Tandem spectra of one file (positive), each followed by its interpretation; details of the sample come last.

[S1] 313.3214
abundant (over 33%): 142.1592 [C9H20N+]	172.1697 [C10H22NO+]	313.3216 [precursor]. low abundance (up to 8%): 130.1592	184.1696.
Result: Likely formula C19H40N2O ([M+H]+, ion C19H41N2O+). Likely class: Carboxylic acids and derivatives. Elutes at 551 s.
Ranked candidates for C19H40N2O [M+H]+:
CCCCCCCCNCCC(=O)NCCCCCCCC (in silico): 10%
something else: 90%

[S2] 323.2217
abundant (over 33%): 133.1012	147.1169 [C11H15+]	171.1169 [C13H15+]	189.1638 [C14H21+]	213.1639 [C16H21+]	231.1745 [C16H23O+ (loss of C3H8O3)]. less abundant (8 to 33%): 81.0701 [C6H9+]	91.0543 [C7H7+]	93.0699 [C7H9+]	95.0856 [C7H11+]	105.0700 [C8H9+]	107.0856 [C8H11+]	119.0856 [C9H11+]	121.1012 [C9H13+]	131.0856 [C10H11+]	135.1168 [C10H15+]	145.1012 [C11H13+]	157.1013 [C12H13+]	187.1482 [C14H19+]	203.1796 [C15H23+]	291.1953 [C18H27O3+ (loss of CH4O)]	323.2219 [precursor].
Result: Ion formula C19H31O4+; adduct and structure open. Elutes at 553 s.

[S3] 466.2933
abundant (over 33%): 104.1070 [C5H14NO+]	184.0735 [C5H15NO4P+]. less abundant (8 to 33%): 86.0966 [C5H12N+]	124.9999 [C2H6O4P+]	448.2827 [C22H43NO6P+ (loss of H2O)]	466.2930 [precursor]. low abundance (up to 8%): 283.2269.
Result: Lipid: LPC 14:1 (C22H44NO7P, [M+H]+). Elutes at 556 s.

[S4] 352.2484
abundant (over 33%): 81.0701 [C6H9+]	91.0543 [C7H7+]	93.0700 [C7H9+]	105.0700 [C8H9+]	107.0856 [C8H11+]	117.0700 [C9H9+]	119.0857 [C9H11+]	131.0856 [C10H11+]	143.0857 [C11H11+]	145.1013 [C11H13+]	149.0963 [C10H13O+]	157.1014 [C12H13+]	159.1169 [C12H15+]	169.1012 [C13H13+]	183.1169 [C14H15+]	185.0965 [C13H13O+]	187.1118 [C13H15O+]	205.1225 [C13H17O2+]	229.1226	299.2001 [C20H27O2+ (loss of 2 H2O + NH3)]	317.2116 [C20H29O3+ (loss of H2O + NH3)]	335.1854.
Result: Likely formula C20H30O4 ([M+NH4]+, ion C20H34NO4+). Elutes at 557 s.

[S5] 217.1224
abundant (over 33%): 123.0440 [C7H7O2+ (loss of C7H10)]	149.0597 [C9H9O2+ (loss of C5H8)]	217.1224 [precursor]. less abundant (8 to 33%): 79.0544 [C6H7+]	91.0542 [C7H7+]	97.0284 [C5H5O2+]	105.0699 [C8H9+]	107.0855 [C8H11+]	111.0441 [C6H7O2+]	133.1011	136.0519 [C8H8O2+•]	147.0440 [C9H7O2+ (loss of C5H10)]	151.0753 [C9H11O2+ (loss of C5H6)]	174.0675 [C11H10O2+•]. low abundance (up to 8%): 95.0492 [C6H7O+]	111.0804 [C7H11O+]	119.0855 [C9H11+ (loss of C5H6O2)]	129.0698 [C10H9+ (loss of C4H8O2)]	147.1168 [C11H15+ (loss of C3H2O2)]	161.0597 [C10H9O2+ (loss of C4H8)]	173.0597 [C11H9O2+ (loss of C3H8)]	187.0753 [C12H11O2+ (loss of C2H6)].
Result: Ion formula C14H17O2+; adduct and structure open. Elutes at 558 s.

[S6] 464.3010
abundant (over 33%): 95.0856 [C7H11+]	106.0499 [C3H8NO3+]	107.0855 [C8H11+]	109.1012 [C8H13+]	121.1012 [C9H13+]	133.1012	135.1168 [C10H15+]	145.1013 [C11H13+]	147.1169 [C11H15+]	151.1118 [C10H15O+]	159.1169 [C12H15+]	171.1169 [C13H15+]	173.1326 [C13H17+]	185.1325 [C14H17+]	214.1438 [C11H20NO3+]	241.1951 [C18H25+]	346.2380 [C21H32NO3+]	428.2799 [C26H38NO4+ (loss of 2 H2O)]	446.2903 [C26H40NO5+ (loss of H2O)]. less abundant (8 to 33%): 93.0699 [C7H9+]	119.0856 [C9H11+]	135.0805 [C9H11O+].
Result: Ion formula C26H42NO6+; adduct and structure open. Elutes at 563 s.

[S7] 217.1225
abundant (over 33%): 123.0441 [C7H7O2+ (loss of C7H10)]	217.1224 [precursor]. less abundant (8 to 33%): 79.0545 [C6H7+]	97.0285 [C5H5O2+]	136.0520 [C8H8O2+•]	149.0598 [C9H9O2+ (loss of C5H8)]. low abundance (up to 8%): 81.0701 [C6H9+]	91.0543 [C7H7+]	105.0699 [C8H9+]	107.0855 [C8H11+]	111.0441 [C6H7O2+]	119.0856 [C9H11+ (loss of C5H6O2)]	129.0698 [C10H9+ (loss of C4H8O2)]	133.1012	147.0441 [C9H7O2+ (loss of C5H10)]	151.0754 [C9H11O2+ (loss of C5H6)]	161.0598 [C10H9O2+ (loss of C4H8)]	162.0675	173.0599 [C11H9O2+ (loss of C3H8)]	174.0676 [C11H10O2+•]	187.0754 [C12H11O2+ (loss of C2H6)]	188.0833.
Result: Ion formula C14H17O2+; adduct and structure open. Elutes at 565 s.

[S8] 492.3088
abundant (over 33%): 104.1071 [C5H14NO+]	184.0735 [C5H15NO4P+]. less abundant (8 to 33%): 86.0966 [C5H12N+]	125.0000 [C2H6O4P+]	236.1497	474.2983 [C24H45NO6P+ (loss of H2O)]. low abundance (up to 8%): 79.0545	81.0701 [C6H9+]	91.0543 [C7H7+]	93.0700 [C7H9+]	95.0856 [C7H11+]	100.1122	105.0699 [C8H9+]	107.0858 [C8H11+]	109.0649 [C7H9O+]	109.1015 [C8H13+]	119.0857 [C9H11+]	121.1012 [C9H13+]	133.1013	144.1021 [C7H14NO2+]	145.1014	159.1174.
Result: Lipid: LPC 16:2 (C24H46NO7P, [M+H]+). Elutes at 566 s.

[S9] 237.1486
abundant (over 33%): 159.1169 [C12H15+ (loss of C2H6O3)]	161.1325 [C12H17+ (loss of C2H4O3)]	205.1224 [C13H17O2+ (loss of CH4O)]	219.1381 [C14H19O2+ (loss of H2O)]. less abundant (8 to 33%): 119.0856 [C9H11+]	121.1012 [C9H13+]	131.0856 [C10H11+]	133.1012	135.1168 [C10H15+]	177.1274 [C12H17O+ (loss of C2H4O2)]	187.1118 [C13H15O+ (loss of CH6O2)]	191.1430 [C13H19O+ (loss of CH2O2)]	237.1482 [precursor]. low abundance (up to 8%): 105.0699 [C8H9+]	107.0856 [C8H11+]	117.0698	144.0934	149.0962 [C10H13O+ (loss of C4H8O2)]	163.1117 [C11H15O+ (loss of C3H6O2)]	177.0912 [C11H13O2+ (loss of C3H8O)]	190.0988	204.1146.
Result: Likely formula C14H20O3 ([M+H]+, ion C14H21O3+). Elutes at 567 s.

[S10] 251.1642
abundant (over 33%): 173.1324 [C13H17+ (loss of C2H6O3)]	219.1379 [C14H19O2+ (loss of CH4O)]. less abundant (8 to 33%): 131.0855 [C10H11+]	145.1011 [C11H13+]	191.1429 [C13H19O+ (loss of C2H4O2)]. low abundance (up to 8%): 251.1640 [precursor].
Result: Ion formula C15H23O3+; adduct and structure open. Elutes at 569 s.

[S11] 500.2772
abundant (over 33%): 79.0545 [C6H7+]	81.0701 [C6H9+]	91.0544 [C7H7+]	93.0701 [C7H9+]	95.0856 [C7H11+]	104.1071	105.0700 [C8H9+]	107.0856 [C8H11+]	119.0856 [C9H11+]	131.0858 [C10H11+]	133.1013	145.1011 [C11H13+]	359.2586 [C23H35O3+]. less abundant (8 to 33%): 97.0650 [C6H9O+]	98.9843 [H4O4P+]	109.1013 [C8H13+]	117.0699 [C9H9+]	121.1013 [C9H13+]	129.0551 [C6H9O3+]	135.1169 [C10H15+]	147.1169 [C11H15+]	159.1170 [C12H15+].
Result: LPE 20:5, C25H42NO7P, [M+H]+; lysophosphatidylethanolamine by its class-specific fragments. Elutes at 577 s.

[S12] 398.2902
abundant (over 33%): 81.0700 [C6H9+]	91.0542 [C7H7+]	105.0699 [C8H9+]	119.0855 [C9H11+]	131.0855 [C10H11+]	145.1012 [C11H13+]	147.1168 [C11H15+]	159.1168 [C12H15+]	169.1011 [C13H13+]	183.1168 [C14H15+]	187.1117 [C13H15O+]	219.1380. less abundant (8 to 33%): 79.0544 [C6H7+]	93.0699 [C7H9+]	107.0855 [C8H11+]	117.0699 [C9H9+]	129.0698 [C10H9+]	133.1012	143.0855 [C11H11+]	157.1012 [C12H13+]	171.1167 [C13H15+]	201.1273 [C14H17O+].
Result: Likely formula C22H36O5 ([M+NH4]+, ion C22H40NO5+). Elutes at 578 s.

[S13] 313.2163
abundant (over 33%): 81.0701 [C6H9+]	172.1697	257.1537 [C17H21O2+ (loss of C4H8)]	313.2164 [precursor]. less abundant (8 to 33%): 91.0543 [C7H7+]	95.0855 [C7H11+]	111.0805 [C7H11O+]	117.0700 [C9H9+]	119.0856 [C9H11+]	129.0699 [C10H9+]	131.0856 [C10H11+]	142.1592	143.0856 [C11H11+]	145.1012 [C11H13+]	157.1013 [C12H13+]	169.1012 [C13H13+]	171.1169 [C13H15+]	183.1168 [C14H15+]	197.1327 [C15H17+]	263.1815	281.1900 [C20H25O+ (loss of CH4O)]	295.1694.
Result: Ion formula C21H29O2+; adduct and structure open. Elutes at 580 s.

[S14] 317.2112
abundant (over 33%): 97.0649 [C6H9O+]	101.0598 [C5H9O2+]	129.0548	131.0856 [C10H11+]	143.0857 [C11H11+]	157.1014 [C12H13+]	173.1327 [C13H17+]	299.2008	317.2115 [precursor]. less abundant (8 to 33%): 81.0701 [C6H9+]	91.0543 [C7H7+]	93.0700 [C7H9+]	105.0700 [C8H9+]	107.0856 [C8H11+]	117.0699 [C9H9+]	119.0856 [C9H11+]	129.0696 [C10H9+]	133.1013	145.1013 [C11H13+]	171.1169 [C13H15+]	183.1170 [C14H15+]	285.1853.
Result: Level 3: related to the [M+H]+ ion of norethindrone, C#CC1(O)CCC2C3CC=C4CC(=O)CCC4C3CCC21C, with +H2O (+18.0106 Da). Ion formula C20H29O3+. The formula is firmer than the structure. Elutes at 581 s.

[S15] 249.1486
abundant (over 33%): 85.0650 [C5H9O+]	231.1381 [C15H19O2+ (loss of H2O)]	249.1485 [precursor]. less abundant (8 to 33%): 119.0856 [C9H11+]	121.1012 [C9H13+]	133.1012	135.0805 [C9H11O+]	147.0805 [C10H11O+]	149.0598 [C9H9O2+]	171.1170 [C13H15+ (loss of C2H6O3)]	175.1118 [C12H15O+ (loss of C3H6O2)]	179.0703 [C10H11O3+ (loss of C5H10)]	189.1274 [C13H17O+ (loss of C2H4O2)]	203.1432 [C14H19O+ (loss of CH2O2)]	217.1226 [C14H17O2+ (loss of CH4O)]. low abundance (up to 8%): 93.0700 [C7H9+]	105.0700 [C8H9+]	107.0492 [C7H7O+]	107.0856 [C8H11+]	135.1168 [C10H15+]	147.1170 [C11H15+]	149.0962 [C10H13O+].
Result: Ion formula C15H21O3+; adduct and structure open. Elutes at 581 s.

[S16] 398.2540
abundant (over 33%): 79.0545 [C6H7+]	81.0701 [C6H9+]	85.0286 [C4H5O2+]	91.0543 [C7H7+]	93.0700 [C7H9+]	105.0700 [C8H9+]	107.0856 [C8H11+]	117.0699 [C9H9+]	119.0856 [C9H11+]	129.0698 [C10H9+]	131.0856 [C10H11+]	133.1012	141.0699 [C11H9+]	143.0856 [C11H11+]	145.1013 [C11H13+]	147.1169 [C11H15+]	157.1013 [C12H13+]	159.1170 [C12H15+]	161.0961 [C11H13O+]	173.1326 [C13H17+]	183.1169 [C14H15+]	201.1274 [C14H17O+].
Result: Ion formula C21H36NO6+; adduct and structure open. Elutes at 582 s.

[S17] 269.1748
abundant (over 33%): 195.1381 [C12H19O2+ (loss of C3H6O2)]. less abundant (8 to 33%): 109.1013 [C8H13+]	135.0805 [C9H11O+]	137.0962 [C9H13O+]	139.0754 [C8H11O2+]	149.1327 [C11H17+]	151.1482 [C11H19+]	167.1432 [C11H19O+]	191.1431 [C13H19O+ (loss of C2H6O3)]	193.1589 [C13H21O+ (loss of C2H4O3)]	237.1489 [C14H21O3+ (loss of CH4O)]	269.1753 [precursor]. low abundance (up to 8%): 81.0701	95.0856 [C7H11+]	107.0856 [C8H11+]	111.0805	119.0855	123.1169	125.0962 [C8H13O+]	135.1168	151.1120	175.1483 [C13H19+ (loss of C2H6O4)].
Result: Likely formula C15H24O4 ([M+H]+, ion C15H25O4+). Elutes at 584 s.

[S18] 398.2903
abundant (over 33%): 79.0544 [C6H7+]	81.0701 [C6H9+]	91.0543 [C7H7+]	93.0699 [C7H9+]	105.0699 [C8H9+]	107.0855 [C8H11+]	117.0699 [C9H9+]	119.0855 [C9H11+]	129.0699 [C10H9+]	131.0855 [C10H11+]	133.1012	141.0698 [C11H9+]	143.0856 [C11H11+]	145.1012 [C11H13+]	157.1013 [C12H13+]	159.1169 [C12H15+]	161.0961 [C11H13O+]	169.1012 [C13H13+]	173.1325 [C13H17+]	183.1168 [C14H15+]	187.1118 [C13H15O+]	201.1274 [C14H17O+].
Result: Ion formula C22H40NO5+; adduct and structure open. Elutes at 585 s.

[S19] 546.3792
abundant (over 33%): 546.3796 [precursor]. less abundant (8 to 33%): 100.1122 [C6H14N+]	104.1071	184.0735	236.1495 [C10H22NO5+]. low abundance (up to 8%): 79.0545 [C6H7+]	81.0701 [C6H9+]	86.0966	91.0543 [C7H7+]	93.0700 [C7H9+]	95.0856 [C7H11+]	105.0700 [C8H9+]	105.1104	107.0857 [C8H11+]	119.0857 [C9H11+]	124.9999	131.0857 [C10H11+]	133.1013	144.1021 [C7H14NO2+]	162.1126 [C7H16NO3+]	185.0772	186.0780.
Result: lyso-DGTS or lyso-DGTA betaine lipid; LDGTS 22:6; C32H51NO6; [M+H]+. Elutes at 585 s.

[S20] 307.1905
abundant (over 33%): 233.1539 [C15H21O2+ (loss of C3H6O2)]. less abundant (8 to 33%): 95.0493 [C6H7O+]	95.0857 [C7H11+]	107.0856 [C8H11+]	109.0648 [C7H9O+]	109.1013 [C8H13+]	119.0857 [C9H11+]	121.1013 [C9H13+]	133.1013	135.0805 [C9H11O+]	145.1012 [C11H13+]	159.1170 [C12H15+]	165.0913 [C10H13O2+]	187.1120 [C13H15O+]	191.1072 [C12H15O2+]	205.1227 [C13H17O2+]	247.1694 [C16H23O2+ (loss of C2H4O2)]	261.1852 [C17H25O2+ (loss of CH2O2)]	271.1696 [C18H23O2+ (loss of 2 H2O)]	275.1644 [C17H23O3+ (loss of CH4O)]	289.1807 [C18H25O3+ (loss of H2O)]	307.1911 [precursor].
Result: Ion formula C18H27O4+; adduct and structure open. Elutes at 589 s.

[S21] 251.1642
abundant (over 33%): 79.0545 [C6H7+]	91.0543 [C7H7+]	93.0700 [C7H9+]	95.0856 [C7H11+]	107.0856 [C8H11+]	111.0441 [C6H7O2+]	117.0699 [C9H9+]	121.1013 [C9H13+]	125.0598 [C7H9O2+]	131.0856 [C10H11+]	135.0805 [C9H11O+]	145.1013 [C11H13+]	149.0962 [C10H13O+]	157.1013 [C12H13+ (loss of C3H10O3)]	159.1170 [C12H15+ (loss of C3H8O3)]	173.1326 [C13H17+ (loss of C2H6O3)]	177.1639 [C13H21+ (loss of C2H2O3)]	191.1432 [C13H19O+ (loss of C2H4O2)]	205.1589 [C14H21O+ (loss of CH2O2)]	219.1382 [C14H19O2+ (loss of CH4O)]	223.1694 [C14H23O2+ (loss of CO)]	251.1641 [precursor].
Result: Ion formula C15H23O3+; adduct and structure open. Elutes at 591 s.

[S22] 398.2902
abundant (over 33%): 79.0545 [C6H7+]	81.0702 [C6H9+]	91.0543 [C7H7+]	93.0700 [C7H9+]	95.0856 [C7H11+]	97.0649 [C6H9O+]	99.0442 [C5H7O2+]	101.0599 [C5H9O2+]	105.0700 [C8H9+]	117.0700 [C9H9+]	119.0857 [C9H11+]	129.0699 [C10H9+]	131.0704 [C6H11O3+]	131.0857 [C10H11+]	133.1013	145.1013 [C11H13+]. less abundant (8 to 33%): 107.0856 [C8H11+]	143.0857 [C11H11+]	157.1014 [C12H13+]	159.1171 [C12H15+]	169.1012 [C13H13+]	187.1483 [C14H19+].
Result: Ion formula C22H40NO5+; adduct and structure open. Likely class: Fatty Acyls. Elutes at 591 s.

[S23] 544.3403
abundant (over 33%): 104.1071 [C5H14NO+]	184.0736 [C5H15NO4P+]. less abundant (8 to 33%): 86.0966 [C5H12N+]	544.3357 [precursor]. low abundance (up to 8%): 81.0702 [C6H9+]	93.0701 [C7H9+]	95.0856 [C7H11+]	105.0700	107.0857 [C8H11+]	109.0649 [C7H9O+]	119.0856	121.1011	125.0000 [C2H6O4P+]	131.0854	133.1012	135.0809	145.1013 [C11H13+]	149.0964 [C10H13O+]	158.0816 [C7H12NO3+]	199.1694 [C12H23O2+]	200.1721	526.3303 [C28H49NO6P+ (loss of H2O)].
Result: Fragments are those of a lysophosphatidylcholine. Mass fits LPC 20:4, C28H50NO7P, as [M+H]+. Elutes at 593 s.

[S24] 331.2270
abundant (over 33%): 81.0701 [C6H9+]	91.0543 [C7H7+]	93.0700 [C7H9+]	95.0857 [C7H11+]	101.0598 [C5H9O2+]	105.0700 [C8H9+]	117.0700 [C9H9+]	119.0857 [C9H11+]	129.0549 [C6H9O3+]	129.0698 [C10H9+]	131.0857 [C10H11+]	133.1013	143.0858 [C11H11+]	145.1014 [C11H13+]	157.1014 [C12H13+]	171.1170 [C13H15+]	183.1171 [C14H15+]	187.1483 [C14H19+]	221.1537 [C14H21O2+]	250.1521	299.2010 [C20H27O2+ (loss of CH4O)]	331.2274 [precursor].
Result: Ion formula C21H31O3+; adduct and structure open. Elutes at 594 s.

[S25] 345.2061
abundant (over 33%): 95.0855 [C7H11+]	123.0804 [C8H11O+]	151.0754 [C9H11O2+]. less abundant (8 to 33%): 79.0544 [C6H7+]	81.0701 [C6H9+]	105.0699 [C8H9+]	107.0855 [C8H11+]	119.0856 [C9H11+]	147.0805 [C10H11O+]	161.0961 [C11H13O+]	179.1067 [C11H15O2+]	185.0962 [C13H13O+]	203.1067 [C13H15O2+]	295.1695 [C20H23O2+ (loss of CH6O2)]. low abundance (up to 8%): 91.0542 [C7H7+]	93.0700 [C7H9+]	95.0492 [C6H7O+]	107.0491 [C7H7O+]	135.0804 [C9H11O+]	143.0856 [C11H11+]	157.1012 [C12H13+]	167.0855 [C13H11+].
Result: Ion formula C21H29O4+; adduct and structure open. Elutes at 597 s.

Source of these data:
Source given for the study: Ocean Environmental Samples
Instrument: Q Exactive
Sample metadata: method: Q Exactive
Data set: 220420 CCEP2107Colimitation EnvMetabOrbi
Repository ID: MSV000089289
